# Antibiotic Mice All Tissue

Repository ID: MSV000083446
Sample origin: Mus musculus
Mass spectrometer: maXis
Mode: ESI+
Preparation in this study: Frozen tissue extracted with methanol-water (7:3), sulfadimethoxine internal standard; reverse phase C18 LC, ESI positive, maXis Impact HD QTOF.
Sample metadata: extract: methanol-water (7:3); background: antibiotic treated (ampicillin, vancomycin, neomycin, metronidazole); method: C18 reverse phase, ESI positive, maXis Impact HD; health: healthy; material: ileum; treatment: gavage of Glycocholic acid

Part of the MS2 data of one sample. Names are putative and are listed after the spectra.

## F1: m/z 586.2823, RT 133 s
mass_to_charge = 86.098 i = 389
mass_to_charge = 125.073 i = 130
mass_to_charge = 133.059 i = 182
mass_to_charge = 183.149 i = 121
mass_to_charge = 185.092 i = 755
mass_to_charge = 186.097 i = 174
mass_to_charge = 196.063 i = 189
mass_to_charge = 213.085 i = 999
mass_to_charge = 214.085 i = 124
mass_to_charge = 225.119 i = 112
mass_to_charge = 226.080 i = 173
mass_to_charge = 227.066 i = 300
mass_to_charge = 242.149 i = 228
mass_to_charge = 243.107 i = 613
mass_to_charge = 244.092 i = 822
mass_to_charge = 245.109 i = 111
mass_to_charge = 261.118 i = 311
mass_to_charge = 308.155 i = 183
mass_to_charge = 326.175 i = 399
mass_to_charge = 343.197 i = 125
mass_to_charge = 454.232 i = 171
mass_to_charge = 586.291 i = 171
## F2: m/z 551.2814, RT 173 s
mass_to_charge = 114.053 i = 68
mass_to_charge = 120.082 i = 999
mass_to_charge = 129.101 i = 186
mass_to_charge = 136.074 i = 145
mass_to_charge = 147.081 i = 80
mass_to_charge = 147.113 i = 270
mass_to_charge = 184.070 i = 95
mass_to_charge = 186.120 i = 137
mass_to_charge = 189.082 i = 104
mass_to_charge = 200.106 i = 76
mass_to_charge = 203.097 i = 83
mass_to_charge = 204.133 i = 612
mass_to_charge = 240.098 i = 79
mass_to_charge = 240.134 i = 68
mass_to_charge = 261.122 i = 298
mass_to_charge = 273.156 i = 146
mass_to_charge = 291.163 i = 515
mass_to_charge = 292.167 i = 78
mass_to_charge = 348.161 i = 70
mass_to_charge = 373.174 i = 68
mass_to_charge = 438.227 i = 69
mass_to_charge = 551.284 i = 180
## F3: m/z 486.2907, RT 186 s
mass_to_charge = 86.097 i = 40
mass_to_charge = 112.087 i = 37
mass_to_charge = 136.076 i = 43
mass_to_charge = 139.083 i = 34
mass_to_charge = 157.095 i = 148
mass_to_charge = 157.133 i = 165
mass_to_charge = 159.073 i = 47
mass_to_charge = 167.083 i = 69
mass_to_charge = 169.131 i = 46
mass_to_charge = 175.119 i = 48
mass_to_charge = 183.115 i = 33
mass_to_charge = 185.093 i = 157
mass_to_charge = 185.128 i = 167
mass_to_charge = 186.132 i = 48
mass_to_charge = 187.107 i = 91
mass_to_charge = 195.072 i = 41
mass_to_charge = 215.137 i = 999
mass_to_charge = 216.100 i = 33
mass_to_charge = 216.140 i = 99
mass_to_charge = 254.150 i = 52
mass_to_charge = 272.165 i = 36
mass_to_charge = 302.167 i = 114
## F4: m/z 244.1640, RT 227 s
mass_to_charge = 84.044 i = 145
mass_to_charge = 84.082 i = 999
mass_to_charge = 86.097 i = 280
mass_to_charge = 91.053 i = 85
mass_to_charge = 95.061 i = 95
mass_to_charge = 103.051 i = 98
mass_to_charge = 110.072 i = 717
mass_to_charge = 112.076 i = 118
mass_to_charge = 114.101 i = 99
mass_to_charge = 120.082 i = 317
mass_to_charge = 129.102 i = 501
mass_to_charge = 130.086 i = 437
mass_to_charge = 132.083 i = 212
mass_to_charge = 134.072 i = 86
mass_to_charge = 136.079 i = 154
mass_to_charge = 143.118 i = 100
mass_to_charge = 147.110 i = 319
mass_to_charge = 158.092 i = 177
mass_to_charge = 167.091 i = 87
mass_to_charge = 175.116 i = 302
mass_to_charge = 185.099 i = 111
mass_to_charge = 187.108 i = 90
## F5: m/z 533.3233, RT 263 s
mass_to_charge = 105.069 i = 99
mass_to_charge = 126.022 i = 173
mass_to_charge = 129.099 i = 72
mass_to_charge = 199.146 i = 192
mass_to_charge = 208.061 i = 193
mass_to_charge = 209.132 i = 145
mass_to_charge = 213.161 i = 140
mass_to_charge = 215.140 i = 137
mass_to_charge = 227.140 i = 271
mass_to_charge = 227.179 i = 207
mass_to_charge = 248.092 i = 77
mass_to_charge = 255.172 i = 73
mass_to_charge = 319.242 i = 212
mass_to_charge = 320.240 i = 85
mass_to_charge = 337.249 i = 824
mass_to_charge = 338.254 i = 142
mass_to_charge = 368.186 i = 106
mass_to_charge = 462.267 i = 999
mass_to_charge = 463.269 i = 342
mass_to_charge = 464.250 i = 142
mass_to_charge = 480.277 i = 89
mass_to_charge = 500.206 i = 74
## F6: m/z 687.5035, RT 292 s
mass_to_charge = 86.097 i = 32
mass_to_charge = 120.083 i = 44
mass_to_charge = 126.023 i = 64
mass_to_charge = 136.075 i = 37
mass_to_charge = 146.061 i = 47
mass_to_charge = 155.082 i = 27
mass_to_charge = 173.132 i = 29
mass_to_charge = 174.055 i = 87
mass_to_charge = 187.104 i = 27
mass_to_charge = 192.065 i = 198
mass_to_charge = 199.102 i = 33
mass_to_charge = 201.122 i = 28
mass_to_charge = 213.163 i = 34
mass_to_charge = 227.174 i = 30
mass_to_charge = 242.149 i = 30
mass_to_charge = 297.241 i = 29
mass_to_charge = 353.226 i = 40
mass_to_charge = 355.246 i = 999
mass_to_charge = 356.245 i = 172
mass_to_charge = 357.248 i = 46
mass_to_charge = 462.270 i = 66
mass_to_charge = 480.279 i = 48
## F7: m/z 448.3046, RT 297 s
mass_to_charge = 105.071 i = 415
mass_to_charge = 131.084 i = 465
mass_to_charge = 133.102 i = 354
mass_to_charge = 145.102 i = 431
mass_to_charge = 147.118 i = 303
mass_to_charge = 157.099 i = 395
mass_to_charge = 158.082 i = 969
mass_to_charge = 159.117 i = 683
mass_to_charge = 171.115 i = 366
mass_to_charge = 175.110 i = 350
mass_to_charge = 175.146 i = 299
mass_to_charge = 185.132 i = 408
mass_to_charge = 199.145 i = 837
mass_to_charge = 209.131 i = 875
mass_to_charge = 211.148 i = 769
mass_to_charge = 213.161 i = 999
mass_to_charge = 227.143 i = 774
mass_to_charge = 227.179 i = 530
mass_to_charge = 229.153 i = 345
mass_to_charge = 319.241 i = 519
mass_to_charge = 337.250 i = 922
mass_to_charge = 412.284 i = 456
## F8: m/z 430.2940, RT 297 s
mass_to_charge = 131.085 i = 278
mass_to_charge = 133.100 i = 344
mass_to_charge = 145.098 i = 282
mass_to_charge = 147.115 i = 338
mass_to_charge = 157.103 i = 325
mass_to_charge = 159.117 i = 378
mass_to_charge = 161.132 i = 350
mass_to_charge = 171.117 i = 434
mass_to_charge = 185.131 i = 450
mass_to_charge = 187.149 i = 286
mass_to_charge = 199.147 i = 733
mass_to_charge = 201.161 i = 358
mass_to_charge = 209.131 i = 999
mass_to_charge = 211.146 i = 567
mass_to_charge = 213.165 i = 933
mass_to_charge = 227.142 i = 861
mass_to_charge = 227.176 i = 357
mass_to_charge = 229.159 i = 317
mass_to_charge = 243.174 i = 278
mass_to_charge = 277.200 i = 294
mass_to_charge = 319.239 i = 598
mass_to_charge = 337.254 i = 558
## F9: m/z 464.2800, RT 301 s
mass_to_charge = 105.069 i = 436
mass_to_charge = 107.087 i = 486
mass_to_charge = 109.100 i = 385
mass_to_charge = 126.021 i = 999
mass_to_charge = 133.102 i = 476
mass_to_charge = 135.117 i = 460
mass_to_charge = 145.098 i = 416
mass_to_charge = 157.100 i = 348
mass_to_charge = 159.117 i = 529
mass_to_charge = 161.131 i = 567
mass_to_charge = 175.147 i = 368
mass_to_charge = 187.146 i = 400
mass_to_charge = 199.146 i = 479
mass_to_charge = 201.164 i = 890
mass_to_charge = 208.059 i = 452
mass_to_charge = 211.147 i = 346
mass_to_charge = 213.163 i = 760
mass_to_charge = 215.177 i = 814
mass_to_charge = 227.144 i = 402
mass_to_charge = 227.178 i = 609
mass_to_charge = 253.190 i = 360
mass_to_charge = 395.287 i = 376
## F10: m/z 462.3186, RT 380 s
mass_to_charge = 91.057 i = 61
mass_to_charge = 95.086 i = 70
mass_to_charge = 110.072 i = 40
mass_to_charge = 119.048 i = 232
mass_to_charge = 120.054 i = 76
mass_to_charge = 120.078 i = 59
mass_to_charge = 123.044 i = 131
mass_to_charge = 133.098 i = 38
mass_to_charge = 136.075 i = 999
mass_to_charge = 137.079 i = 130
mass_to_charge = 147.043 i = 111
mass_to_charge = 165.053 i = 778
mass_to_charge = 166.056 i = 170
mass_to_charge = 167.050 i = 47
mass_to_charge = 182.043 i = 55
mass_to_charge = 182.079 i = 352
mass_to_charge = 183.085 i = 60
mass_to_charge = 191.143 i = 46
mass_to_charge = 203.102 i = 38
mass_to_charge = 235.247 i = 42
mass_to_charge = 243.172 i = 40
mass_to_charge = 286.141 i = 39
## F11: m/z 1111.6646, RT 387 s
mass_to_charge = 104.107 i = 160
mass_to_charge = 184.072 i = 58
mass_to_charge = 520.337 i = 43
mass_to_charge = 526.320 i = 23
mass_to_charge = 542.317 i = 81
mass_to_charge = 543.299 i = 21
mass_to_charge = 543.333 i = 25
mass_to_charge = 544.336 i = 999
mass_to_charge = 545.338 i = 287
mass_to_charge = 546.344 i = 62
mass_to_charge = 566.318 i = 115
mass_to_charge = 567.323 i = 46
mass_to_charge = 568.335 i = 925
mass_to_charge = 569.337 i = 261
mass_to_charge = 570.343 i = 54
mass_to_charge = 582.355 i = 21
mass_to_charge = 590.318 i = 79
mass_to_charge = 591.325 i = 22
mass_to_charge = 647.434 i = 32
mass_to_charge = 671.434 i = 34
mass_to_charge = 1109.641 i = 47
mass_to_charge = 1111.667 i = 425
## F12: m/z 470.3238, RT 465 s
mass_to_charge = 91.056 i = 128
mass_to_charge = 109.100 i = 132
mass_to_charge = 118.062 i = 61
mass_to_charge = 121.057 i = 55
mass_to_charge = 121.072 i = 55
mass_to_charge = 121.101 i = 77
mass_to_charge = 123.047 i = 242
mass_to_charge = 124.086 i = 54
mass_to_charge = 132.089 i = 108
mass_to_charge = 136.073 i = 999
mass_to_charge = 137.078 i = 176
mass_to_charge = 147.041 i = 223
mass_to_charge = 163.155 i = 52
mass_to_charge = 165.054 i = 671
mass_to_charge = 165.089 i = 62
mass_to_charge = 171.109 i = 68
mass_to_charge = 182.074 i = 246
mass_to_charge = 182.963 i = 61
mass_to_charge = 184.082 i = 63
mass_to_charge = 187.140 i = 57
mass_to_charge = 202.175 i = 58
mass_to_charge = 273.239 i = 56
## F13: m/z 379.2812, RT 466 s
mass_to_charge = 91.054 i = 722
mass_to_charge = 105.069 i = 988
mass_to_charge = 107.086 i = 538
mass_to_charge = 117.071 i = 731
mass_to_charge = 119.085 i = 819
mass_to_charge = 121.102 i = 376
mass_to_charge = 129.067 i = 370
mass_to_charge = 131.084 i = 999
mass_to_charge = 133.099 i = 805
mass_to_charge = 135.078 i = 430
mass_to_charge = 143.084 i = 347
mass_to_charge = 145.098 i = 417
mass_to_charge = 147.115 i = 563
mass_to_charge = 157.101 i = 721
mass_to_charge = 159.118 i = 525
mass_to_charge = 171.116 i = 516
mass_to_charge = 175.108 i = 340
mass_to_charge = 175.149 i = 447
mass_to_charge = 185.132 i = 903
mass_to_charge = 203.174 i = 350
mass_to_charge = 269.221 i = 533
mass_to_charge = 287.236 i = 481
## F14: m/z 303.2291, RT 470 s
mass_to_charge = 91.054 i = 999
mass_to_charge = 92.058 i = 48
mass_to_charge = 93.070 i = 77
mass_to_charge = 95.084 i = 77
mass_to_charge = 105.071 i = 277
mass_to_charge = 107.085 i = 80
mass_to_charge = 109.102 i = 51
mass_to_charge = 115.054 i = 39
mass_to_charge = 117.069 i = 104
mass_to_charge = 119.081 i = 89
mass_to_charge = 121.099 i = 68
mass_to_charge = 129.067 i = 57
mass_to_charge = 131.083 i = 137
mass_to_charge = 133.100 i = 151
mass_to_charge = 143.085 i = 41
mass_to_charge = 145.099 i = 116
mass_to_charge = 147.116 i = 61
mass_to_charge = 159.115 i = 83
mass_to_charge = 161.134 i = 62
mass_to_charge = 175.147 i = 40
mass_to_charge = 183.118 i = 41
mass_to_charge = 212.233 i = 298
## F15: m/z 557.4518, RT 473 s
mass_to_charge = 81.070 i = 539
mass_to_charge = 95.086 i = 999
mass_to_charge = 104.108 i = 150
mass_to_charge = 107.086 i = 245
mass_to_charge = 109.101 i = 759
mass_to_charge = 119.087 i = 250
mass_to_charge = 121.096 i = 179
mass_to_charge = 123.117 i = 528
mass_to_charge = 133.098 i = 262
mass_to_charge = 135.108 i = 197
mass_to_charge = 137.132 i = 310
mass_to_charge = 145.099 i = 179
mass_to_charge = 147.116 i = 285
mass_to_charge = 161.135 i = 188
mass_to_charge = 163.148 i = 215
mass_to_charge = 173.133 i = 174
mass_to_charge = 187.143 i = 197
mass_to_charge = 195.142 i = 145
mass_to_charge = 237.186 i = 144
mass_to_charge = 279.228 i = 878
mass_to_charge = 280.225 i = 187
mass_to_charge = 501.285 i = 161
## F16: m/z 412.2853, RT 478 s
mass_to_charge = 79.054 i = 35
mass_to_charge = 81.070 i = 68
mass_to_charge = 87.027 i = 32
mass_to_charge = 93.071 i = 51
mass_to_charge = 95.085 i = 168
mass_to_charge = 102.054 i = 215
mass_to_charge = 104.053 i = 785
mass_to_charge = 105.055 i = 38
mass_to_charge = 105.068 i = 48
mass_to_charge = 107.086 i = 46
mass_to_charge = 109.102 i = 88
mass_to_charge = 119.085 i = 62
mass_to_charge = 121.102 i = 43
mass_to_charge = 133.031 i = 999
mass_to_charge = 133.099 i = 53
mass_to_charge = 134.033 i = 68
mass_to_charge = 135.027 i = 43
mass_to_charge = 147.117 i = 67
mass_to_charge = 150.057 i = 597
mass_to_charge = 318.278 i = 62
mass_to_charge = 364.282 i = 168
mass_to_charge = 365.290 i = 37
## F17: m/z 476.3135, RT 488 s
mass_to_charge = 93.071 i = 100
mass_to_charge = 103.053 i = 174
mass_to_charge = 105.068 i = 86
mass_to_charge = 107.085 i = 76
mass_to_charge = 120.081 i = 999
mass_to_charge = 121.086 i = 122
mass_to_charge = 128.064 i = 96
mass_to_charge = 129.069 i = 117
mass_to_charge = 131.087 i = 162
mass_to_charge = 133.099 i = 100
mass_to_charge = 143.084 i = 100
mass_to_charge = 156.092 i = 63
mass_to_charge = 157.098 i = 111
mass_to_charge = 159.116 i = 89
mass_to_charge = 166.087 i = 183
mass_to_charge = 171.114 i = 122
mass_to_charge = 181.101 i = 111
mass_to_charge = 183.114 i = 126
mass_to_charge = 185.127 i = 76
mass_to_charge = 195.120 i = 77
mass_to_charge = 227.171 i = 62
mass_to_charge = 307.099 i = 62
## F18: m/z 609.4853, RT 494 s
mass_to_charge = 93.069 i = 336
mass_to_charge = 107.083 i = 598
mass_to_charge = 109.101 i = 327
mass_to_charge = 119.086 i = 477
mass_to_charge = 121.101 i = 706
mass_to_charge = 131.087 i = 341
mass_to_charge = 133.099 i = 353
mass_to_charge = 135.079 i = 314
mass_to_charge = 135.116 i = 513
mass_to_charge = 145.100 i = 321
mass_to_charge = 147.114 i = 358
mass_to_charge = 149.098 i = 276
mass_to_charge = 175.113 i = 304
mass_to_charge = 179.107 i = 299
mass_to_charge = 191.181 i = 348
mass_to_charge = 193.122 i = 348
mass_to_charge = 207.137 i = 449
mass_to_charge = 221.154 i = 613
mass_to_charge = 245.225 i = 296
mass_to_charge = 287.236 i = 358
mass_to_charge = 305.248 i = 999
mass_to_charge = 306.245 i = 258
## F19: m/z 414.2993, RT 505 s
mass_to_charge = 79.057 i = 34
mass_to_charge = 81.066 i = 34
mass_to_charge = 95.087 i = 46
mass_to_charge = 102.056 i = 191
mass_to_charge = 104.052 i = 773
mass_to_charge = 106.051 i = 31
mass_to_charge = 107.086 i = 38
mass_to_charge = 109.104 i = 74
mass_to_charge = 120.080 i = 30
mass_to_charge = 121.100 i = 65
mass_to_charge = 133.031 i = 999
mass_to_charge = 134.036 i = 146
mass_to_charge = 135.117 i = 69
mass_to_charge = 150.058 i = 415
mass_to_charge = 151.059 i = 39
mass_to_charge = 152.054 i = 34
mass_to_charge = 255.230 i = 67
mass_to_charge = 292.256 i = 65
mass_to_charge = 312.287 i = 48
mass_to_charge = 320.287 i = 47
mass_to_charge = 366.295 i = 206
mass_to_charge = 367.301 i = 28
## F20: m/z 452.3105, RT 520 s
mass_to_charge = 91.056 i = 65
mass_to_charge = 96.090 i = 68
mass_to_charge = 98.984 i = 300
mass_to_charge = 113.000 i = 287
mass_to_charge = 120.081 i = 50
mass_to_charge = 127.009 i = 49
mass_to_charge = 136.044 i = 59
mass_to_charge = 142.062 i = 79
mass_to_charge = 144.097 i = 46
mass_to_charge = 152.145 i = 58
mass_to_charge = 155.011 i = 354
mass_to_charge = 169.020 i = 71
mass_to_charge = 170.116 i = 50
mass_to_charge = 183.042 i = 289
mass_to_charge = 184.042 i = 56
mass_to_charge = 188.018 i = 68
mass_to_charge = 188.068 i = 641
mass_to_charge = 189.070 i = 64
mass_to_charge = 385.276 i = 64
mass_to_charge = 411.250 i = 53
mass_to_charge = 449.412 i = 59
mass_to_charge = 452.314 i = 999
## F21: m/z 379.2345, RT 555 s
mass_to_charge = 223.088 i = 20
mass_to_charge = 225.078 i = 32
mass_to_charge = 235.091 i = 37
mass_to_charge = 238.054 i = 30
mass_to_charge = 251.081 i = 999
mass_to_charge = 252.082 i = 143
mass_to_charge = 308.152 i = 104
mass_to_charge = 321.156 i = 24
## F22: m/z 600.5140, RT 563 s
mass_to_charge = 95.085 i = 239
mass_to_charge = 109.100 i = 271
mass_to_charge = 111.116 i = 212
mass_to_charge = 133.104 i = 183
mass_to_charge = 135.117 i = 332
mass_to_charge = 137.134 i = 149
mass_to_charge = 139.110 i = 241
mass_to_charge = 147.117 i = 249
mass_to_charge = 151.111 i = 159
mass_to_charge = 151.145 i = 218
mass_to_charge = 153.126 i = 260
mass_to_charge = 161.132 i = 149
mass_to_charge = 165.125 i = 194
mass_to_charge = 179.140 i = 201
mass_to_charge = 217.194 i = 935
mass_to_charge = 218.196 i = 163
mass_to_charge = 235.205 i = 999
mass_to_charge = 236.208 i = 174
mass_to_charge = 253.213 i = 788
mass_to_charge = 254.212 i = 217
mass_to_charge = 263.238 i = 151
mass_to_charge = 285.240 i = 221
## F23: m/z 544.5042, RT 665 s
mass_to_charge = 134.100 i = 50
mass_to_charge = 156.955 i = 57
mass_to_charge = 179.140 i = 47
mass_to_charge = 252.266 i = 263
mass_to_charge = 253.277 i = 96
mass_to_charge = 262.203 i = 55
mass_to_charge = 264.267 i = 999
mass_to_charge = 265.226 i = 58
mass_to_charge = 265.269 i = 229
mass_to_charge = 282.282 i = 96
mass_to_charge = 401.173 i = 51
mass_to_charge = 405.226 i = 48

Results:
F1 (586.2823): Ion C24H40N7O10+, likely [M+H]+ of C24H39N7O10; structure open. Class: Polypeptides.
Assigned peaks: 183.149 C10H19N2O+; 185.092 C8H13N2O3+; 214.085 C13H12NO2+; 225.119 C6H17N4O5+; 226.080 C9H12N3O4+; 242.149 C11H20N3O3+; 261.118 C9H17N4O5+; 308.155 C10H22N5O6+
Ranked candidates for C24H39N7O10 [M+H]+: CC(C)CC(NC(=O)C1CCCN1C(=O)C(N)CC(=O)O)C(=O)NC(CCC(N)=O)C(=O)NC(CC(N)=O)C(=O)O (in silico), p=0.12; something else, p=0.88
F2 (551.2814): Ion C25H39N6O8+, likely [M+H]+ of C25H38N6O8; structure open. Class: Polypeptides.
Assigned peaks: 114.053 C5H8NO2+; 120.082 C8H10N+; 129.101 C6H13N2O+; 147.081 C10H11O+; 147.113 C6H15N2O2+; 184.070 C7H10N3O3+; 200.106 C13H14NO+; 204.133 C8H18N3O3+; 240.134 C11H18N3O3+; 261.122 C14H17N2O3+; 291.163 C11H23N4O5+; 551.284 precursor
Ranked candidates for C25H38N6O8 [M+H]+: CC(=O)NC(C)C(=O)NC(Cc1ccccc1)C(=O)NC(CO)C(=O)NCC(=O)NC(CCCCN)C(=O)O (in silico), p=0.23; something else, p=0.77
F3 (486.2907): Ion C22H40N5O7+, likely [M+H]+ of C22H39N5O7; structure open. Class: Polypeptides.
Assigned peaks: 136.076 C8H10NO+; 157.133 C8H17N2O+; 175.119 C6H15N4O2+; 185.093 C8H13N2O3+; 185.128 C9H17N2O2+; 187.107 C8H15N2O3+; 195.072 C4H11N4O5+; 215.137 C10H19N2O3+; 254.150 C12H20N3O3+
Ranked candidates for C22H39N5O7 [M+H]+: CC(C)CC(N)C(=O)NC(C)C(=O)NC(CO)C(=O)N1CCCC1C(=O)NC(C(=O)O)C(C)C (in silico), p=0.09; CC(C)CC(NC(=O)C(C)N)C(=O)NC(CO)C(=O)N1CCCC1C(=O)NC(C(=O)O)C(C)C (in silico), p=0.03; something else, p=0.88
F4 (244.1640): The ion is C11H22N3O3+.
Assigned peaks: 84.044 C4H6NO+; 84.082 C5H10N+; 86.097 C5H12N+; 91.053 C7H7+; 95.061 C5H7N2+; 103.051 C3H7N2O2+; 114.101 C5H12N3+; 129.102 C6H13N2O+; 130.086 C6H12NO2+; 134.072 C7H8N3+; 143.118 C7H15N2O+; 158.092 C6H12N3O2+ loss of C5H10O; 187.108 C8H15N2O3+ loss of C3H7N
Ranked candidates for C11H21N3O3 [M+H]+: prolyllysine, NCCCCC(NC(=O)C1CCCN1)C(=O)O, p=0.15; something else, p=0.85
F5 (533.3233): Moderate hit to Taurocholic acid, CC(CCC(=O)NCCS(=O)(=O)O)C1CCC2C3C(O)CC4CC(O)CCC4(C)C3CC(O)C12C; C26H45NO7S as [M+NH4]+. The formula is firmer than the structure. Belongs to Lipids and lipid-like molecules > Steroids and steroid derivatives.
Assigned peaks: 105.069 C8H9+; 126.022 C2H8NO3S+; 199.146 C15H19+; 208.061 C10H10NO4+; 213.161 C16H21+; 227.179 C17H23+; 462.267 C26H40NO4S+ loss of H9NO3; 480.277 C26H42NO5S+ loss of 2 H2O + NH3
F6 (687.5035): The ion is C36H72NaO10+. Another ion of the same compound would help confirm this.
F7 (448.3046): The ion is C26H42NO5+. Class: Steroids and steroid derivatives.
Assigned peaks: 105.071 C8H9+; 131.084 C10H11+; 133.102 C10H13+; 145.102 C11H13+; 158.082 C7H12NO3+; 159.117 C12H15+; 171.115 C13H15+; 175.110 C12H15O+; 185.132 C14H17+; 199.145 C15H19+; 209.131 C16H17+; 211.148 C16H19+; 213.161 C16H21+; 227.143 C16H19O+; 227.179 C17H23+; 319.241 C24H31+; 337.250 C24H33O+; 412.284 C26H38NO3+ loss of 2 H2O
F8 (430.2940): The ion is C26H40NO4+. Class: Steroids and steroid derivatives.
Assigned peaks: 131.085 C10H11+; 133.100 C10H13+; 147.115 C11H15+; 159.117 C12H15+; 161.132 C12H17+; 171.117 C13H15+; 185.131 C14H17+; 199.147 C15H19+; 201.161 C15H21+; 209.131 C16H17+; 211.146 C16H19+; 213.165 C16H21+; 227.142 C16H19O+; 229.159 C16H21O+; 243.174 C17H23O+; 319.239 C24H31+; 337.254 C24H33O+ loss of C2H7NO3
F9 (464.2800): Best ion formula, uncertain: C26H42NO4S+.
Assigned peaks: 105.069 C8H9+; 107.087 C8H11+; 109.100 C8H13+; 126.021 C2H8NO3S+; 133.102 C7H17S+; 135.117 C10H15+; 157.100 C12H13+; 159.117 C12H15+; 161.131 C12H17+; 175.147 C13H19+; 187.146 C14H19+; 199.146 C15H19+; 201.164 C15H21+; 208.059 C10H10NO4+; 211.147 C16H19+; 213.163 C16H21+; 215.177 C16H23+; 227.178 C17H23+
F10 (462.3186): Ion C27H44NO5+, likely [M+H]+ of C27H43NO5; structure open. Class: Carboxylic acids and derivatives.
Assigned peaks: 95.086 C7H11+; 119.048 C8H7O+; 123.044 C7H7O2+; 136.075 C8H10NO+; 147.043 C9H7O2+; 165.053 C9H9O3+; 167.050 C12H7O+; 182.043 C8H8NO4+; 182.079 C9H12NO3+; 191.143 C13H19O+
F11 (1111.6646): Unassigned.
F12 (470.3238): The ion is C29H44NO4+. Class: Carboxylic acids and derivatives.
Assigned peaks: 109.100 C8H13+; 121.101 C9H13+; 165.054 C9H9O3+; 165.089 C10H13O2+; 273.239 C16H33O3+
F13 (379.2812): Ion C23H39O4+, likely [M+H]+ of C23H38O4; structure open. Class: Glycerolipids.
Assigned peaks: 91.054 C7H7+; 105.069 C8H9+; 107.086 C8H11+; 117.071 C9H9+; 119.085 C9H11+; 121.102 C9H13+; 131.084 C10H11+; 143.084 C11H11+; 147.115 C11H15+; 157.101 C12H13+; 171.116 C13H15+; 185.132 C14H17+; 287.236 C20H31O+ loss of C3H8O3
F14 (303.2291): The ion is C20H31O2+.
Assigned peaks: 91.054 C7H7+; 93.070 C7H9+; 95.084 C7H11+; 105.071 C8H9+; 107.085 C8H11+; 109.102 C8H13+; 117.069 C9H9+; 121.099 C9H13+; 133.100 C10H13+; 143.085 C11H11+; 147.116 C11H15+; 159.115 C12H15+
F15 (557.4518): The ion is C36H61O4+. Class: Fatty Acyls.
Assigned peaks: 81.070 C6H9+; 95.086 C7H11+; 107.086 C8H11+; 109.101 C8H13+; 123.117 C9H15+; 137.132 C10H17+; 145.099 C11H13+; 147.116 C11H15+; 163.148 C12H19+; 173.133 C13H17+; 237.186 C15H25O2+; 279.228 C18H31O2+
F16 (412.2853): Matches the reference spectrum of FA 18:2 amide of methionine: C23H41NO3S, ion [M+H]+.
Assigned peaks: 79.054 C6H7+; 81.070 C6H9+; 87.027 C4H7S+; 95.085 C7H11+; 102.054 C4H8NO2+; 104.053 C4H10NS+; 107.086 C8H11+; 109.102 C8H13+; 119.085 C9H11+; 133.031 C5H9O2S+; 133.099 C10H13+; 135.027 C8H7S+; 147.117 C11H15+; 150.057 C5H12NO2S+; 364.282 C22H38NO3+ loss of CH4S
F17 (476.3135): C31H41NO3, [M+H]+: FA 22:6 amide of phenylalanine or an isomer (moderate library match).
Assigned peaks: 103.053 C8H7+; 105.068 C8H9+; 107.085 C8H11+; 120.081 C8H10N+; 129.069 C10H9+; 131.087 C10H11+; 133.099 C10H13+; 143.084 C11H11+; 159.116 C12H15+; 166.087 C9H12NO2+; 181.101 C14H13+; 183.114 C14H15+
F18 (609.4853): The ion is C40H65O4+.
Assigned peaks: 93.069 C7H9+; 107.083 C8H11+; 109.101 C8H13+; 119.086 C9H11+; 121.101 C9H13+; 135.079 C9H11O+; 135.116 C10H15+; 145.100 C11H13+; 175.113 C12H15O+; 179.107 C11H15O2+; 193.122 C12H17O2+; 207.137 C13H19O2+; 221.154 C14H21O2+; 245.225 C18H29+; 287.236 C20H31O+; 305.248 C20H33O2+
F19 (414.2993): Ion C23H44NO3S+, likely [M+H]+ of C23H43NO3S; structure open.
Assigned peaks: 95.087 C7H11+; 102.056 C4H8NO2+; 104.052 C4H10NS+; 121.100 C9H13+; 133.031 C5H9O2S+; 135.117 C10H15+; 150.058 C5H12NO2S+; 255.230 C16H31O2+; 312.287 C19H38NO2+
F20 (452.3105): Ion C27H43NNaO3+, likely [M+Na]+ of C27H43NO3; structure open. Another ion of the same compound would help confirm this.
Assigned peaks: 120.081 C8H10N+; 142.062 C8H9NNa+; 452.314 precursor
F21 (379.2345): Ion C24H31N2O2+, likely [M+H]+ of C24H30N2O2; structure open. Class: Anthracenes.
Assigned peaks: 251.081 C15H11N2O2+
Ranked candidates for C24H30N2O2 [M+H]+: 1,4-bis(pentylamino)anthracene-9,10-dione, CCCCCNc1ccc(NCCCCC)c2c1C(=O)c1ccccc1C2=O, p=0.51; 1,4-bis(3-methylbutylamino)anthracene-9,10-dione, CC(C)CCNc1ccc(NCCC(C)C)c2c1C(=O)c1ccccc1C2=O, p=0.10; something else, p=0.39
F22 (600.5140): The ion is C35H70NO6+.
Assigned peaks: 95.085 C7H11+; 109.100 C8H13+; 111.116 C8H15+; 135.117 C10H15+; 139.110 C9H15O+; 147.117 C11H15+; 151.111 C10H15O+; 153.126 C10H17O+; 161.132 C12H17+; 217.194 C16H25+; 235.205 C16H27O+; 253.213 C16H29O2+; 254.212 C15H28NO2+; 263.238 C18H31O+; 285.240 C17H33O3+
F23 (544.5042): Lipid: Cer 18:1;O2/18:2 (C36H67NO3, [M+H-H2O]+). Double-bond positions are not determined.
Assigned peaks: 179.140 C12H19O+; 252.266 C17H34N+; 264.267 C18H34N+
